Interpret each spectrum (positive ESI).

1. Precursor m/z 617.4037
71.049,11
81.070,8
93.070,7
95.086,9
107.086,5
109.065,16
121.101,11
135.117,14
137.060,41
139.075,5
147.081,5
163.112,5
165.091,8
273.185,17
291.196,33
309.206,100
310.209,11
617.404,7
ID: Composition C36H57O8+; not identified further. Observed at 4.4 min.
Peaks: 71.049 = C4H7O+ | 81.070 = C6H9+ | 93.070 = C7H9+ | 95.086 = C7H11+ | 107.086 = C8H11+ | 109.065 = C7H9O+ | 135.117 = C10H15+ | 137.060 = C8H9O2+ | 139.075 = C8H11O2+ | 147.081 = C10H11O+ | 163.112 = C11H15O+ | 165.091 = C10H13O2+ | 273.185 = C18H25O2+ | 291.196 = C18H27O3+ | 309.206 = C18H29O4+ | 617.404 = C36H57O8+ (precursor)

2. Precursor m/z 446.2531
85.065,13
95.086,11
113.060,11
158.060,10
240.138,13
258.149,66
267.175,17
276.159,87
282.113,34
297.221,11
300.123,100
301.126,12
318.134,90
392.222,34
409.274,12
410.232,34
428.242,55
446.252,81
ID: Tentative composition C25H36NO6+. Observed at 5.2 min.
Peaks: 85.065 = C5H9O+ | 95.086 = C7H11+ | 113.060 = C6H9O2+ | 158.060 = C10H8NO+ | 240.138 = C16H18NO+ | 258.149 = C16H20NO2+ | 267.175 = C19H23O+ | 276.159 = C16H22NO3+ | 297.221 = C21H29O+ | 300.123 = C17H18NO4+ | 318.134 = C17H20NO5+ | 392.222 = C25H30NO3+ | 410.232 = C25H32NO4+ | 428.242 = C25H34NO5+ | 446.252 = C25H36NO6+ (precursor)

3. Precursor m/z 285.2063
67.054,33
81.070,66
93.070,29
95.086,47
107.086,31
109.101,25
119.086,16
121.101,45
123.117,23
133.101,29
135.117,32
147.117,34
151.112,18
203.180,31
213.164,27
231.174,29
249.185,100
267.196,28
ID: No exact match. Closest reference: FA 18:2;O3 ([M+H-H2O]+ 311.2217), shifted by -26.0157 (-C2H2). (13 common, 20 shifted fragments) Ion formula C16H29O4+. The link is tentative. Observed at 4.7 min.
Peaks: 67.054 = C5H7+ | 81.070 = C6H9+ | 93.070 = C7H9+ | 95.086 = C7H11+ | 107.086 = C8H11+ | 109.101 = C8H13+ | 119.086 = C9H11+ | 123.117 = C9H15+ | 135.117 = C10H15+ | 147.117 = C11H15+ | 151.112 = C10H15O+ | 203.180 = C15H23+ | 213.164 = C16H21+ | 231.174 = C16H23O+ | 249.185 = C16H25O2+ | 267.196 = C16H27O3+

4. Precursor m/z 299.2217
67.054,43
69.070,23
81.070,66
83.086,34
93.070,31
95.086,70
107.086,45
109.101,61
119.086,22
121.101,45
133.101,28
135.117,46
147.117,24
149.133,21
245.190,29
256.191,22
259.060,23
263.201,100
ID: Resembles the [M+H-H2O]+ spectrum of FA 18:2;O3 (m/z 311.2217); the precursor differs by -C. 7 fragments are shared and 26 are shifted. Ion formula C17H31O4+. The link is tentative. Observed at 5.0 min.
Peaks: 67.054 = C5H7+ | 69.070 = C5H9+ | 81.070 = C6H9+ | 83.086 = C6H11+ | 93.070 = C7H9+ | 95.086 = C7H11+ | 107.086 = C8H11+ | 109.101 = C8H13+ | 119.086 = C9H11+ | 135.117 = C10H15+ | 147.117 = C11H15+ | 149.133 = C11H17+ | 245.190 = C17H25O+ | 263.201 = C17H27O2+

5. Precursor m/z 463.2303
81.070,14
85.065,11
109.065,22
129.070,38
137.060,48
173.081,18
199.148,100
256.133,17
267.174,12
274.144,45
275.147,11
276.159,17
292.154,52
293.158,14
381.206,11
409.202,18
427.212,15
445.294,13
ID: Composition C25H35O8+; not identified further. Observed at 4.8 min.
Peaks: 81.070 = C6H9+ | 85.065 = C5H9O+ | 109.065 = C7H9O+ | 129.070 = C10H9+ | 137.060 = C8H9O2+ | 173.081 = C8H13O4+ | 199.148 = C15H19+ | 267.174 = C19H23O+ | 381.206 = C24H29O4+ | 409.202 = C25H29O5+ | 427.212 = C25H31O6+

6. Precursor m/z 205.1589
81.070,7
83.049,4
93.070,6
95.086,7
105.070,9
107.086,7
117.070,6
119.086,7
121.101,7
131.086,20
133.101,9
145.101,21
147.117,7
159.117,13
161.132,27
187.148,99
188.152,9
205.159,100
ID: Composition C14H21O+; not identified further. Observed at 4.8 min.
Peaks: 81.070 = C6H9+ | 83.049 = C5H7O+ | 93.070 = C7H9+ | 95.086 = C7H11+ | 105.070 = C8H9+ | 107.086 = C8H11+ | 117.070 = C9H9+ | 119.086 = C9H11+ | 131.086 = C10H11+ | 145.101 = C11H13+ | 147.117 = C11H15+ | 159.117 = C12H15+ | 161.132 = C12H17+ | 187.148 = C14H19+ | 205.159 = C14H21O+ (precursor)

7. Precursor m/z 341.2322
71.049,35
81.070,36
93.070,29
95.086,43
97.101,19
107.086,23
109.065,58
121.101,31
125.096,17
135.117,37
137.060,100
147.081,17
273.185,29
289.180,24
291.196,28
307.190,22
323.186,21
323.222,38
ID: Composition C19H33O5+; not identified further. Observed at 4.7 min.
Peaks: 71.049 = C4H7O+ | 81.070 = C6H9+ | 93.070 = C7H9+ | 95.086 = C7H11+ | 97.101 = C7H13+ | 107.086 = C8H11+ | 109.065 = C7H9O+ | 125.096 = C8H13O+ | 135.117 = C10H15+ | 137.060 = C8H9O2+ | 147.081 = C10H11O+ | 273.185 = C18H25O2+ | 289.180 = C18H25O3+ | 291.196 = C18H27O3+ | 307.190 = C18H27O4+ | 323.222 = C19H31O4+

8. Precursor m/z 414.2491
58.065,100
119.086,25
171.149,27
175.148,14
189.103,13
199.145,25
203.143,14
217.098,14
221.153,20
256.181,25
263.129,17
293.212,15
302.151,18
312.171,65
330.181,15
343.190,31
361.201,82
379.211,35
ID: Composition C21H36NO7+; not identified further. Observed at 4.7 min.
Peaks: 119.086 = C9H11+ | 175.148 = C13H19+ | 203.143 = C14H19O+ | 221.153 = C14H21O2+ | 293.212 = C18H29O3+ | 302.151 = C18H22O4+• | 343.190 = C21H27O4+ | 361.201 = C21H29O5+ | 379.211 = C21H31O6+

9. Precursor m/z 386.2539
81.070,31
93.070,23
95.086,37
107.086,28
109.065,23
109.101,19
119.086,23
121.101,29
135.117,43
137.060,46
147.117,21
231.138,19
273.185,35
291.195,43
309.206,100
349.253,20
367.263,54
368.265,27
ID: Ion C20H36NO6+, likely [M+NH4]+ of C20H32O6; structure open. Observed at 5.3 min.
Peaks: 81.070 = C6H9+ | 93.070 = C7H9+ | 95.086 = C7H11+ | 107.086 = C8H11+ | 109.065 = C7H9O+ | 109.101 = C8H13+ | 119.086 = C9H11+ | 135.117 = C10H15+ | 137.060 = C8H9O2+ | 147.117 = C11H15+ | 273.185 = C18H25O2+ | 291.195 = C18H27O3+ | 309.206 = C18H29O4+

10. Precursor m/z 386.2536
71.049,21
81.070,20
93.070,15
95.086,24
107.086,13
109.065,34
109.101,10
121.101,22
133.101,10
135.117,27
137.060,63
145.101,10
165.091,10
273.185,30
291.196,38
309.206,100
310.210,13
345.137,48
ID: Ion C20H36NO6+, likely [M+NH4]+ of C20H32O6; structure open. Observed at 4.8 min.
Peaks: 71.049 = C4H7O+ | 81.070 = C6H9+ | 93.070 = C7H9+ | 95.086 = C7H11+ | 107.086 = C8H11+ | 109.065 = C7H9O+ | 109.101 = C8H13+ | 135.117 = C10H15+ | 137.060 = C8H9O2+ | 145.101 = C11H13+ | 165.091 = C10H13O2+ | 273.185 = C18H25O2+ | 291.196 = C18H27O3+ | 309.206 = C18H29O4+

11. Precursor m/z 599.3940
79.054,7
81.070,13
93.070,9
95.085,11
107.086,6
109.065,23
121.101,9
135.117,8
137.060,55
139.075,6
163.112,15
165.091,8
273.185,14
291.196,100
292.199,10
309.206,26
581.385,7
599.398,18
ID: Composition C36H55O7+; not identified further. Observed at 5.2 min.
Peaks: 79.054 = C6H7+ | 81.070 = C6H9+ | 93.070 = C7H9+ | 95.085 = C7H11+ | 107.086 = C8H11+ | 109.065 = C7H9O+ | 135.117 = C10H15+ | 137.060 = C8H9O2+ | 139.075 = C8H11O2+ | 163.112 = C11H15O+ | 165.091 = C10H13O2+ | 273.185 = C18H25O2+ | 291.196 = C18H27O3+ | 309.206 = C18H29O4+ | 581.385 = C36H53O6+ | 599.398 = C36H55O7+ (precursor)

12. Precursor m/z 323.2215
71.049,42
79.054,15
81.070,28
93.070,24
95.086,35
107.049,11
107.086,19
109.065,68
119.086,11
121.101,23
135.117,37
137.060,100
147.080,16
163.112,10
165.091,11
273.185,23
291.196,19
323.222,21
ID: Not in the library, but it fragments like 5-(1,2,4a,5-tetramethyl-7-oxo-3,4,8,8a-tetrahydro-2H-naphthalen-1-yl)-3-methylpentanoic acid (CC1=CC(=O)CC2C1(C)CCC(C)C2(C)CCC(C)CC(=O)O) offset by +1.9793 = +O -CH2. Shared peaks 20, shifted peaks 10. That gives C19H30O4 ([M+H]+). Treat the relationship as a lead only. Possibly an in-source product of scan 7. Observed at 4.7 min.
Peaks: 71.049 = C4H7O+ | 79.054 = C6H7+ | 81.070 = C6H9+ | 93.070 = C7H9+ | 95.086 = C7H11+ | 107.049 = C7H7O+ | 107.086 = C8H11+ | 109.065 = C7H9O+ | 119.086 = C9H11+ | 135.117 = C10H15+ | 137.060 = C8H9O2+ | 147.080 = C10H11O+ | 163.112 = C11H15O+ | 165.091 = C10H13O2+ | 323.222 = C19H31O4+ (precursor)

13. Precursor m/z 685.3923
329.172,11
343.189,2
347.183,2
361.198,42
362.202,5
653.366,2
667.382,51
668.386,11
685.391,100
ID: Ion C37H58NaO10+, likely [M+Na]+ of C37H58O10; structure open. Observed at 5.1 min.
Peaks: 329.172 = C18H26NaO4+ | 361.198 = C19H30NaO5+ | 653.366 = C36H54NaO9+ | 667.382 = C37H56NaO9+ | 685.391 = C37H58NaO10+ (precursor)

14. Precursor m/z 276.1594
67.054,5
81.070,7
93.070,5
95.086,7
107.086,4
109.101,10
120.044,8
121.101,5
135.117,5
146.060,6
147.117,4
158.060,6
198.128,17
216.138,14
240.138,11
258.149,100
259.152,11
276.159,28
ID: Composition C16H22NO3+; not identified further. Observed at 5.0 min.
Peaks: 67.054 = C5H7+ | 81.070 = C6H9+ | 93.070 = C7H9+ | 95.086 = C7H11+ | 107.086 = C8H11+ | 109.101 = C8H13+ | 120.044 = C7H6NO+ | 135.117 = C10H15+ | 146.060 = C9H8NO+ | 147.117 = C11H15+ | 158.060 = C10H8NO+ | 198.128 = C14H16N+ | 216.138 = C14H18NO+ | 240.138 = C16H18NO+ | 258.149 = C16H20NO2+ | 276.159 = C16H22NO3+ (precursor)

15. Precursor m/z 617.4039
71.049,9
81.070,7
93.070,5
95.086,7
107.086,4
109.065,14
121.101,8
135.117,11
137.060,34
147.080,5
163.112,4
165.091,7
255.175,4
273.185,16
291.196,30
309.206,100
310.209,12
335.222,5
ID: Composition C36H57O8+; not identified further. Observed at 4.8 min.
Peaks: 71.049 = C4H7O+ | 81.070 = C6H9+ | 93.070 = C7H9+ | 95.086 = C7H11+ | 107.086 = C8H11+ | 109.065 = C7H9O+ | 135.117 = C10H15+ | 137.060 = C8H9O2+ | 147.080 = C10H11O+ | 163.112 = C11H15O+ | 165.091 = C10H13O2+ | 255.175 = C18H23O+ | 273.185 = C18H25O2+ | 291.196 = C18H27O3+ | 309.206 = C18H29O4+ | 335.222 = C20H31O4+

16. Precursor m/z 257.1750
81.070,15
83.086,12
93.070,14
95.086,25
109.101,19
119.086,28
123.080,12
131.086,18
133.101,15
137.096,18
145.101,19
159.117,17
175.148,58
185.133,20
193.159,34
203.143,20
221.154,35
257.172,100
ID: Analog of Dodecanedioic acid (O=C(O)CCCCCCCCCCC(=O)O); mass difference +26.0157, +C2H2. 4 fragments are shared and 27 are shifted. Ion C14H25O4+, neutral C14H24O4. Suggests C2H2 more (two carbons and a double bond). The scaffold is a hypothesis. Observed at 5.1 min.
Peaks: 81.070 = C6H9+ | 83.086 = C6H11+ | 93.070 = C7H9+ | 95.086 = C7H11+ | 109.101 = C8H13+ | 119.086 = C9H11+ | 123.080 = C8H11O+ | 131.086 = C10H11+ | 137.096 = C9H13O+ | 159.117 = C12H15+ | 175.148 = C13H19+ | 185.133 = C14H17+ | 193.159 = C13H21O+ | 203.143 = C14H19O+ | 221.154 = C14H21O2+

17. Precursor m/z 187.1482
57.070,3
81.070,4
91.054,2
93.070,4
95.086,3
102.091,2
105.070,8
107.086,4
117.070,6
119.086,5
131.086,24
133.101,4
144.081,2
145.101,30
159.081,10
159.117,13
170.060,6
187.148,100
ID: Composition C14H19+; not identified further. Observed at 4.9 min.
Peaks: 57.070 = C4H9+ | 81.070 = C6H9+ | 91.054 = C7H7+ | 93.070 = C7H9+ | 95.086 = C7H11+ | 105.070 = C8H9+ | 107.086 = C8H11+ | 117.070 = C9H9+ | 119.086 = C9H11+ | 131.086 = C10H11+ | 145.101 = C11H13+ | 159.117 = C12H15+ | 187.148 = C14H19+ (precursor)

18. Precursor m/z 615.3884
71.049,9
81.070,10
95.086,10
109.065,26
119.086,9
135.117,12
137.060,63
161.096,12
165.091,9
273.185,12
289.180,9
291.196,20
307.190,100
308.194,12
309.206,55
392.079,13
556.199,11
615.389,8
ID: Composition C36H55O8+; not identified further. Observed at 4.5 min.
Peaks: 71.049 = C4H7O+ | 81.070 = C6H9+ | 95.086 = C7H11+ | 109.065 = C7H9O+ | 119.086 = C9H11+ | 135.117 = C10H15+ | 137.060 = C8H9O2+ | 161.096 = C11H13O+ | 165.091 = C10H13O2+ | 273.185 = C18H25O2+ | 289.180 = C18H25O3+ | 291.196 = C18H27O3+ | 307.190 = C18H27O4+ | 309.206 = C18H29O4+ | 615.389 = C36H55O8+ (precursor)

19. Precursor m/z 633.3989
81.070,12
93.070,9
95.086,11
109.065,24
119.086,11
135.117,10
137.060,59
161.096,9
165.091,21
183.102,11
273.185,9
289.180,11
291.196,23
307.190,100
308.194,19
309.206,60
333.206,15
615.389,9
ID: Composition C36H57O9+; not identified further. Observed at 4.5 min.
Peaks: 81.070 = C6H9+ | 93.070 = C7H9+ | 95.086 = C7H11+ | 109.065 = C7H9O+ | 119.086 = C9H11+ | 135.117 = C10H15+ | 137.060 = C8H9O2+ | 161.096 = C11H13O+ | 165.091 = C10H13O2+ | 183.102 = C10H15O3+ | 273.185 = C18H25O2+ | 289.180 = C18H25O3+ | 291.196 = C18H27O3+ | 307.190 = C18H27O4+ | 309.206 = C18H29O4+ | 333.206 = C20H29O4+ | 615.389 = C36H55O8+

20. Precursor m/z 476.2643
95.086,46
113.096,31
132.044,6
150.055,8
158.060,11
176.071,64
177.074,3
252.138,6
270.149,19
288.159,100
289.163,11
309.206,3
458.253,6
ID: Ion C26H38NO7+, likely [M+H]+ of C26H37NO7; structure open. Observed at 5.1 min.
Peaks: 95.086 = C7H11+ | 113.096 = C7H13O+ | 132.044 = C8H6NO+ | 150.055 = C8H8NO2+ | 158.060 = C10H8NO+ | 176.071 = C10H10NO2+ | 252.138 = C17H18NO+ | 270.149 = C17H20NO2+ | 288.159 = C17H22NO3+ | 458.253 = C26H36NO6+

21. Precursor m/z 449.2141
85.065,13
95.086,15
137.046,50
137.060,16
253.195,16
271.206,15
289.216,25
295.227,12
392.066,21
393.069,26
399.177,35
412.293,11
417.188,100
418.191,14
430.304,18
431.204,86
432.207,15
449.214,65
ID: Ion C22H34NaO8+, likely [M+Na]+ of C22H34O8; structure open. Observed at 5.0 min.
Peaks: 85.065 = C5H9O+ | 95.086 = C7H11+ | 137.060 = C8H9O2+ | 253.195 = C19H25+ | 271.206 = C19H27O+ | 289.216 = C19H29O2+ | 295.227 = C18H31O3+ | 417.188 = C21H30NaO7+ | 431.204 = C22H32NaO7+ | 449.214 = C22H34NaO8+ (precursor)

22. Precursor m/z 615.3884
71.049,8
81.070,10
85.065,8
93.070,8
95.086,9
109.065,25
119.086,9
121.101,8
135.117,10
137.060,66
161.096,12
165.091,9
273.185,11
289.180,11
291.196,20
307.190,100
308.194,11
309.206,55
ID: Composition C36H55O8+; not identified further. Observed at 4.9 min.
Peaks: 71.049 = C4H7O+ | 81.070 = C6H9+ | 85.065 = C5H9O+ | 93.070 = C7H9+ | 95.086 = C7H11+ | 109.065 = C7H9O+ | 119.086 = C9H11+ | 135.117 = C10H15+ | 137.060 = C8H9O2+ | 161.096 = C11H13O+ | 165.091 = C10H13O2+ | 273.185 = C18H25O2+ | 289.180 = C18H25O3+ | 291.196 = C18H27O3+ | 307.190 = C18H27O4+ | 309.206 = C18H29O4+

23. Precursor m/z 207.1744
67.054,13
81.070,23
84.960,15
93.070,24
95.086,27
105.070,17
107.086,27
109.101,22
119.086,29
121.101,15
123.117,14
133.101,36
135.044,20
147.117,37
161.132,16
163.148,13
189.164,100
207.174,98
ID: Composition C14H23O+; not identified further. Observed at 5.2 min.
Peaks: 67.054 = C5H7+ | 81.070 = C6H9+ | 93.070 = C7H9+ | 95.086 = C7H11+ | 105.070 = C8H9+ | 107.086 = C8H11+ | 109.101 = C8H13+ | 119.086 = C9H11+ | 123.117 = C9H15+ | 147.117 = C11H15+ | 161.132 = C12H17+ | 163.148 = C12H19+ | 189.164 = C14H21+ | 207.174 = C14H23O+ (precursor)

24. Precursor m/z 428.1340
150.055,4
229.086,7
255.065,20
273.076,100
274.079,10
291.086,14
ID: Composition C22H22NO8+; not identified further. Observed at 4.6 min.
Peaks: 229.086 = C14H13O3+ | 255.065 = C15H11O4+ | 273.076 = C15H13O5+ | 291.086 = C15H15O6+

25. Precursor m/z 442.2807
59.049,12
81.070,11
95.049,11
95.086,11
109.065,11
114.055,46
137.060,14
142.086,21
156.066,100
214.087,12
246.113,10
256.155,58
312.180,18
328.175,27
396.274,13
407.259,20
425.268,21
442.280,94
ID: Tentative composition C23H40NO7+. Observed at 4.5 min.
Peaks: 59.049 = C3H7O+ | 81.070 = C6H9+ | 95.049 = C6H7O+ | 95.086 = C7H11+ | 109.065 = C7H9O+ | 114.055 = C5H8NO2+ | 137.060 = C8H9O2+ | 142.086 = C7H12NO2+ | 156.066 = C7H10NO3+ | 214.087 = C13H12NO2+ | 256.155 = C13H22NO4+ | 312.180 = C16H26NO5+ | 328.175 = C16H26NO6+ | 396.274 = C22H38NO5+ | 442.280 = C23H40NO7+ (precursor)

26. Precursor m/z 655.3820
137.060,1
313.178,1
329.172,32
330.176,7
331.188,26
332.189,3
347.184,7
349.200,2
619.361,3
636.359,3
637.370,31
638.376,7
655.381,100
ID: Ion C36H56NaO9+, likely [M+Na]+ of C36H56O9; structure open. Observed at 5.2 min.
Peaks: 313.178 = C18H26NaO3+ | 329.172 = C18H26NaO4+ | 331.188 = C18H28NaO4+ | 347.184 = C18H28NaO5+ | 349.200 = C18H30NaO5+ | 637.370 = C36H54NaO8+ | 655.381 = C36H56NaO9+ (precursor)

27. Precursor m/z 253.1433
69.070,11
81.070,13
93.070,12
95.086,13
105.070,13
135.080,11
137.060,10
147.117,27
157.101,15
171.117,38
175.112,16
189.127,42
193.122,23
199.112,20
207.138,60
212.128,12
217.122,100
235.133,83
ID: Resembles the [M+H]+ spectrum of 14-Hydroxy-Parthenolide (C=C1C(=O)OC2C1CCC(CO)=CCCC1(C)OC21, m/z 265.1434); the precursor differs by -C. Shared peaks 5, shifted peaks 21. Likely C14H20O4, observed as [M+H]+. Treat the relationship as a lead only. Observed at 4.7 min.
Peaks: 69.070 = C5H9+ | 81.070 = C6H9+ | 93.070 = C7H9+ | 95.086 = C7H11+ | 105.070 = C8H9+ | 135.080 = C9H11O+ | 137.060 = C8H9O2+ | 147.117 = C11H15+ | 157.101 = C12H13+ | 171.117 = C13H15+ | 175.112 = C12H15O+ | 189.127 = C13H17O+ | 193.122 = C12H17O2+ | 199.112 = C14H15O+ | 207.138 = C13H19O2+ | 217.122 = C14H17O2+ | 235.133 = C14H19O3+

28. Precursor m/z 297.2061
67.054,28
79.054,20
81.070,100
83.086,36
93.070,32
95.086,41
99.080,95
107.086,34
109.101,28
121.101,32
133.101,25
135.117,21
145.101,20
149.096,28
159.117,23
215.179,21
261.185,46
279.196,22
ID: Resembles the [M+H-H2O]+ spectrum of FA 18:2;O3 (m/z 311.2217); the precursor differs by -CH2. (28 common, 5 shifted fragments) That gives C17H29O4+. The formula is firmer than the structure. Observed at 4.8 min.
Peaks: 67.054 = C5H7+ | 79.054 = C6H7+ | 81.070 = C6H9+ | 83.086 = C6H11+ | 93.070 = C7H9+ | 95.086 = C7H11+ | 107.086 = C8H11+ | 109.101 = C8H13+ | 135.117 = C10H15+ | 145.101 = C11H13+ | 149.096 = C10H13O+ | 159.117 = C12H15+ | 215.179 = C16H23+ | 261.185 = C17H25O2+ | 279.196 = C17H27O3+

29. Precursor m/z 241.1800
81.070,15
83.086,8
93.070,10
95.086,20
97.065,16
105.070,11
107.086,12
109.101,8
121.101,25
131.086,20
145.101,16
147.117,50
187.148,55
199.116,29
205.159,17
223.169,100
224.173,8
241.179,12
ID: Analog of FA 18:2;O; mass difference -56.0626, -C4H8. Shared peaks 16, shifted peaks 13. Likely C14H24O3, observed as [M+H]+. Treat the relationship as a lead only. Observed at 5.3 min.
Peaks: 81.070 = C6H9+ | 83.086 = C6H11+ | 93.070 = C7H9+ | 95.086 = C7H11+ | 97.065 = C6H9O+ | 105.070 = C8H9+ | 107.086 = C8H11+ | 109.101 = C8H13+ | 131.086 = C10H11+ | 145.101 = C11H13+ | 147.117 = C11H15+ | 187.148 = C14H19+ | 205.159 = C14H21O+ | 223.169 = C14H23O2+ | 241.179 = C14H25O3+ (precursor)

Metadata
Sample origin: Alternaria
Instrument: Q Exactive
Time: 3 weeks
Extract: ethyl acetate
Method: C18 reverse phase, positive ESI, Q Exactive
Material: fungal culture extract
Study: Chemical and Genetic Fungal Diversity
